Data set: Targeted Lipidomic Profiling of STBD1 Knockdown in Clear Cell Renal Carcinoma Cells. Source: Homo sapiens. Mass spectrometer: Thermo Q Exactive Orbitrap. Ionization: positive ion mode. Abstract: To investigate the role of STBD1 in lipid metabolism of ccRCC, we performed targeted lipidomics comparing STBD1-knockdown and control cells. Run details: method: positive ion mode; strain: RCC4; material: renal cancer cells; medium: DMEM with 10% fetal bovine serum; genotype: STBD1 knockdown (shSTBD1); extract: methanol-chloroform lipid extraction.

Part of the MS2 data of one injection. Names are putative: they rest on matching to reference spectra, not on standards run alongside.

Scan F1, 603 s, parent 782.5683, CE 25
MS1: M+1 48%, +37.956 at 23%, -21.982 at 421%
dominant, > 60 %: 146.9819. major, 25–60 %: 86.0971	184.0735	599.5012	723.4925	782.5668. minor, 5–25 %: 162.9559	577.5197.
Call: [M+Na]+ of PC 34:1, C42H82NO8P. Estimated probability 0.95.
Peaks:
86.0971 C5H12N+
146.9819 C2H5NaO4P+
577.5197 C35H70NaO4+
782.5668 precursor

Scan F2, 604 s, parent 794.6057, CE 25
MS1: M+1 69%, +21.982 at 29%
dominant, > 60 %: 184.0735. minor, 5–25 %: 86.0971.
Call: [M+H]+ of PC O-38:5, C46H84NO7P (rule-based lipid annotation).
Peaks:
86.0971 C5H12N+
184.0735 C5H15NO4P+

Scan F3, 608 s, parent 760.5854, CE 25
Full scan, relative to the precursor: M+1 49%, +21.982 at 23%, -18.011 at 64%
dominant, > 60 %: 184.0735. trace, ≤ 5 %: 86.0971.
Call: Likely formula C42H82NO8P ([M+H]+, ion C42H83NO8P+). Estimated probability 0.94.
Peaks:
86.0971 C5H12N+
184.0735 C5H15NO4P+

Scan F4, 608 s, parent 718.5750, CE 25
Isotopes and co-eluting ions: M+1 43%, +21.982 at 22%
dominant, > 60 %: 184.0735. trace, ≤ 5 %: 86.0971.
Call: Likely formula C40H80NO7P ([M+H]+, ion C40H81NO7P+). Estimated probability 0.96.
Peaks:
86.0971 C5H12N+
184.0735 C5H15NO4P+

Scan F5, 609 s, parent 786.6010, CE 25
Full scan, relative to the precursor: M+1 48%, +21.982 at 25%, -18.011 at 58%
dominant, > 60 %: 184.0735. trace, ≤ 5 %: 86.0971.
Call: Ion formula C44H85NO8P+; adduct and structure open. Estimated probability 1.00.
Peaks:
86.0971 C5H12N+
184.0735 C5H15NO4P+

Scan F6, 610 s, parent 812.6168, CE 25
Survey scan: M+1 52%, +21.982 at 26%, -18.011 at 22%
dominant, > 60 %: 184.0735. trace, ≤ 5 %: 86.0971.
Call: [M+H]+ of PC 38:3, C46H86NO8P. Estimated probability 0.97.
Peaks:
86.0971 C5H12N+
184.0735 C5H15NO4P+

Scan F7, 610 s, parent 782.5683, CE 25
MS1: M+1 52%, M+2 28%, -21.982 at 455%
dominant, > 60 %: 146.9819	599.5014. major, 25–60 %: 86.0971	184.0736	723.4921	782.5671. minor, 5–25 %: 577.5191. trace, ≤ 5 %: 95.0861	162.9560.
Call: [M+Na]+ of PC 34:1, C42H82NO8P. Estimated probability 0.95.
Peaks:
86.0971 C5H12N+
95.0861 C7H11+
146.9819 C2H5NaO4P+
577.5191 C35H70NaO4+
782.5671 precursor

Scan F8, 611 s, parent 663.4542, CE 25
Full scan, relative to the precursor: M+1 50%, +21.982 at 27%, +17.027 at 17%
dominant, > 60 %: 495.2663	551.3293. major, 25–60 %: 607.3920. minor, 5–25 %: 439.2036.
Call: Level 2: Tris(2,4-di-tert-butylphenyl)phosphate | C42H63O4P | [M+H]+ | CC(C)(C)c1ccc(OP(=O)(Oc2ccc(C(C)(C)C)cc2C(C)(C)C)Oc2ccc(C(C)(C)C)cc2C(C)(C)C)c(C(C)(C)C)c1.
Peaks:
551.3293 C34H48O4P+ (C8H16 lost)
607.3920 C38H56O4P+ (C4H8 lost)

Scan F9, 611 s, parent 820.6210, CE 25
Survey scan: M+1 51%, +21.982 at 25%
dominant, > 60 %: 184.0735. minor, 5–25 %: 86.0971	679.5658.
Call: Lipid: PC O-40:6 (C48H86NO7P, [M+H]+).
Peaks:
86.0971 C5H12N+
184.0735 C5H15NO4P+
679.5658 C38H80O7P+ (C10H7N lost)

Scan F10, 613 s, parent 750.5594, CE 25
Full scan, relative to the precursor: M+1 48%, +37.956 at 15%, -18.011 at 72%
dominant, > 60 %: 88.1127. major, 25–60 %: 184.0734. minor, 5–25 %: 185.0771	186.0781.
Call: No annotation.

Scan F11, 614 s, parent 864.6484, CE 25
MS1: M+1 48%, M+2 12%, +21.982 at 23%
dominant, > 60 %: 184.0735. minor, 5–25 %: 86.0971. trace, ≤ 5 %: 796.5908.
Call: Likely formula C50H90NO8P ([M+H]+, ion C50H91NO8P+). Estimated probability 1.00.
Peaks:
86.0971 C5H12N+
184.0735 C5H15NO4P+
796.5908 C45H83NO8P+ (C5H8 lost)

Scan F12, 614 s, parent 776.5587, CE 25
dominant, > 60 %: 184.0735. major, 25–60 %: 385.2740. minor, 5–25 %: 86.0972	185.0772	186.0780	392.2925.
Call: Ion formula C45H79NO7P+; adduct and structure open. Estimated probability 0.99.
Peaks:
86.0972 C5H12N+
184.0735 C5H15NO4P+
385.2740 C18H42O6P+

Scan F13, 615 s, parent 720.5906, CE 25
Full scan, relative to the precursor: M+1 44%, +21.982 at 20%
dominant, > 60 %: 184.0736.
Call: Ion formula C40H83NO7P+; adduct and structure open. Estimated probability 1.00.
Peaks:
184.0736 C5H15NO4P+

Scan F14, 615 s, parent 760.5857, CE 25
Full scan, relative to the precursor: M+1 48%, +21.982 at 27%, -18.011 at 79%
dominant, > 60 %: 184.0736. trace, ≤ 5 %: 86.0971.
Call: Likely formula C42H82NO8P ([M+H]+, ion C42H83NO8P+). Estimated probability 0.94.
Peaks:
86.0971 C5H12N+
184.0736 C5H15NO4P+

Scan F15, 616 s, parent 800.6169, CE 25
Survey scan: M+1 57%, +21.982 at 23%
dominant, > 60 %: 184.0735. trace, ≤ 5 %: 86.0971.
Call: Ion formula C45H87NO8P+; adduct and structure open. Likely class: Glycerophospholipids. Estimated probability 1.00.
Peaks:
86.0971 C5H12N+
184.0735 C5H15NO4P+

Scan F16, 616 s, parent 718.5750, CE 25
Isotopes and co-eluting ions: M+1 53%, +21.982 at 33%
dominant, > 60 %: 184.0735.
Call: Likely formula C40H80NO7P ([M+H]+, ion C40H81NO7P+). Estimated probability 0.96.
Peaks:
184.0735 C5H15NO4P+

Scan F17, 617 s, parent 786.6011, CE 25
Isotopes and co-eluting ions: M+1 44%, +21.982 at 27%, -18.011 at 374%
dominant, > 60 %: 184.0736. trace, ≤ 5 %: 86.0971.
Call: Ion formula C44H85NO8P+; adduct and structure open. Estimated probability 1.00.
Peaks:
86.0971 C5H12N+
184.0736 C5H15NO4P+

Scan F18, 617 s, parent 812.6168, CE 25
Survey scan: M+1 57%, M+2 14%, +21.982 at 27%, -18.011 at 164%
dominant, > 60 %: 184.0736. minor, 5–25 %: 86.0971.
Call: [M+H]+ of PC 38:3, C46H86NO8P. Estimated probability 0.97.
Peaks:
86.0971 C5H12N+
184.0736 C5H15NO4P+

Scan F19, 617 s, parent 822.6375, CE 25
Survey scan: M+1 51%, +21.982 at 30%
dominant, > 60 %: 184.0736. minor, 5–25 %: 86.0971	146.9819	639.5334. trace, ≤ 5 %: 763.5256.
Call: Likely formula C48H88NO7P ([M+H]+, ion C48H89NO7P+). Estimated probability 0.98.
Peaks:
86.0971 C5H12N+
184.0736 C5H15NO4P+
639.5334 C35H76O7P+ (C13H13N lost)

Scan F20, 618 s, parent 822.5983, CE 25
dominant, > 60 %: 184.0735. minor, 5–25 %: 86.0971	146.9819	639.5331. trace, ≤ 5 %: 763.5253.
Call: Ion formula C45H86NNaO8P+; adduct and structure open. This ion alone may not settle the call. Estimated probability 0.98.
Peaks:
86.0971 C5H12N+
146.9819 C2H5NaO4P+

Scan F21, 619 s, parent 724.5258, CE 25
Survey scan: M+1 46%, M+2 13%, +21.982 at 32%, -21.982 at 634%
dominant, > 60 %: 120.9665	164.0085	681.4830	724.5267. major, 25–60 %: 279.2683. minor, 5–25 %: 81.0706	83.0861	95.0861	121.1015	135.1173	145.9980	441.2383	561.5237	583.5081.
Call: Ion formula C39H76NNaO7P+; adduct and structure open. Estimated probability 0.95.
Peaks:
81.0706 C6H9+
83.0861 C6H11+
95.0861 C7H11+
121.1015 C9H13+
135.1173 C10H15+
145.9980 C2H6NNaO3P+
164.0085 C2H8NNaO4P+
441.2383 C21H39NaO6P+
561.5237 C35H70NaO3+ (C4H6NO4P lost)
583.5081 C37H68NaO3+ (C2H8NO4P lost)
724.5267 precursor

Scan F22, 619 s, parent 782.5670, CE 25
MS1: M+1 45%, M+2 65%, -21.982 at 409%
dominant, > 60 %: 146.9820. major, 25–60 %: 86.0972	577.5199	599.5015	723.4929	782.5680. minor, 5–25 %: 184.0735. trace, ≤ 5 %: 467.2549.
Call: [M+Na]+ of PC 34:1, C42H82NO8P. Estimated probability 0.95.
Peaks:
86.0972 C5H12N+
146.9820 C2H5NaO4P+
467.2549 C23H41NaO6P+
782.5680 precursor

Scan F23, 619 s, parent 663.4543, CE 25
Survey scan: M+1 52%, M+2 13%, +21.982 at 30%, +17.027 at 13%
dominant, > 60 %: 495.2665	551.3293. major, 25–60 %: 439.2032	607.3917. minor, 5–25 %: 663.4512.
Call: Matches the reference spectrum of Tris(2,4-di-tert-butylphenyl)phosphate. Formula C42H63O4P, ion [M+H]+, structure CC(C)(C)c1ccc(OP(=O)(Oc2ccc(C(C)(C)C)cc2C(C)(C)C)Oc2ccc(C(C)(C)C)cc2C(C)(C)C)c(C(C)(C)C)c1.
Peaks:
495.2665 C30H40O4P+ (C12H24 lost)
551.3293 C34H48O4P+ (C8H16 lost)
663.4512 precursor

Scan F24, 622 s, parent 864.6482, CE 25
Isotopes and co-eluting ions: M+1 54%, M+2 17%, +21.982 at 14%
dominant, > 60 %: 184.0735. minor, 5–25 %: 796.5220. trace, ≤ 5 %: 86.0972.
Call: Likely formula C50H90NO8P ([M+H]+, ion C50H91NO8P+). Estimated probability 1.00.
Peaks:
86.0972 C5H12N+
184.0735 C5H15NO4P+

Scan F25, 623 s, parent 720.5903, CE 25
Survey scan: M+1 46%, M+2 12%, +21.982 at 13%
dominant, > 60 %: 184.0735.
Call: Ion formula C40H83NO7P+; adduct and structure open. Estimated probability 1.00.
Peaks:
184.0735 C5H15NO4P+

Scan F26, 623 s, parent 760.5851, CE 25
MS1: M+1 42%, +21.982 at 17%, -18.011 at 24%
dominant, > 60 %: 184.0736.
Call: Likely formula C42H82NO8P ([M+H]+, ion C42H83NO8P+). Estimated probability 0.94.
Peaks:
184.0736 C5H15NO4P+

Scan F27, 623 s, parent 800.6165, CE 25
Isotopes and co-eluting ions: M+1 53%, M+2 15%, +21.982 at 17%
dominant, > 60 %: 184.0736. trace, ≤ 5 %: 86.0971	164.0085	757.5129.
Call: Ion formula C45H87NO8P+; adduct and structure open. Estimated probability 1.00.
Peaks:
86.0971 C5H12N+
184.0736 C5H15NO4P+

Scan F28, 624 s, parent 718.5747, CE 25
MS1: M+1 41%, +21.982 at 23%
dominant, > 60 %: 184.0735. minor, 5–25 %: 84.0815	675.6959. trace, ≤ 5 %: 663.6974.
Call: Level 3: PC O-32:1 | C40H80NO7P | [M+H]+.
Peaks:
84.0815 C5H10N+
184.0735 C5H15NO4P+

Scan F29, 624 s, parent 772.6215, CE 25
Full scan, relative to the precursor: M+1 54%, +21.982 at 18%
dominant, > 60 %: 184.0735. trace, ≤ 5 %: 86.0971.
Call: [M+H]+ of PC O-36:2, C44H86NO7P. Estimated probability 0.97.
Peaks:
86.0971 C5H12N+
184.0735 C5H15NO4P+

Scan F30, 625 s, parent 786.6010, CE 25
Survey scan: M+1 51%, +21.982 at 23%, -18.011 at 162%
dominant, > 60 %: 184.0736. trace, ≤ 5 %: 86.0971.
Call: Ion formula C44H85NO8P+; adduct and structure open. Likely class: Glycerophospholipids. Estimated probability 1.00.
Peaks:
86.0971 C5H12N+
184.0736 C5H15NO4P+

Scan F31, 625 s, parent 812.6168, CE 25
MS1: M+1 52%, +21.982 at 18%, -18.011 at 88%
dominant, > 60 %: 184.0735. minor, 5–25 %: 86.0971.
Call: [M+H]+ of PC 38:3, C46H86NO8P. Estimated probability 0.97.
Peaks:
86.0971 C5H12N+
184.0735 C5H15NO4P+

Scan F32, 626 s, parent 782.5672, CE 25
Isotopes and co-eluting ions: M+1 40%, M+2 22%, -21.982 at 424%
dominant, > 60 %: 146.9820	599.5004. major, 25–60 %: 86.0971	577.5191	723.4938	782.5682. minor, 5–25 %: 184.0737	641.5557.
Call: Ion formula C42H82NNaO8P+; adduct and structure open. Estimated probability 0.97.
Peaks:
86.0971 C5H12N+
146.9820 C2H5NaO4P+
577.5191 C35H70NaO4+
782.5682 precursor

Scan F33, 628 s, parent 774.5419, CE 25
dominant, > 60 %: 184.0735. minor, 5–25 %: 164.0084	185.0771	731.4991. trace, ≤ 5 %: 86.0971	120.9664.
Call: Ion formula C43H78NNaO7P+; adduct and structure open. This ion alone may not settle the call. Estimated probability 0.94.
Peaks:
86.0971 C5H12N+
164.0084 C2H8NNaO4P+
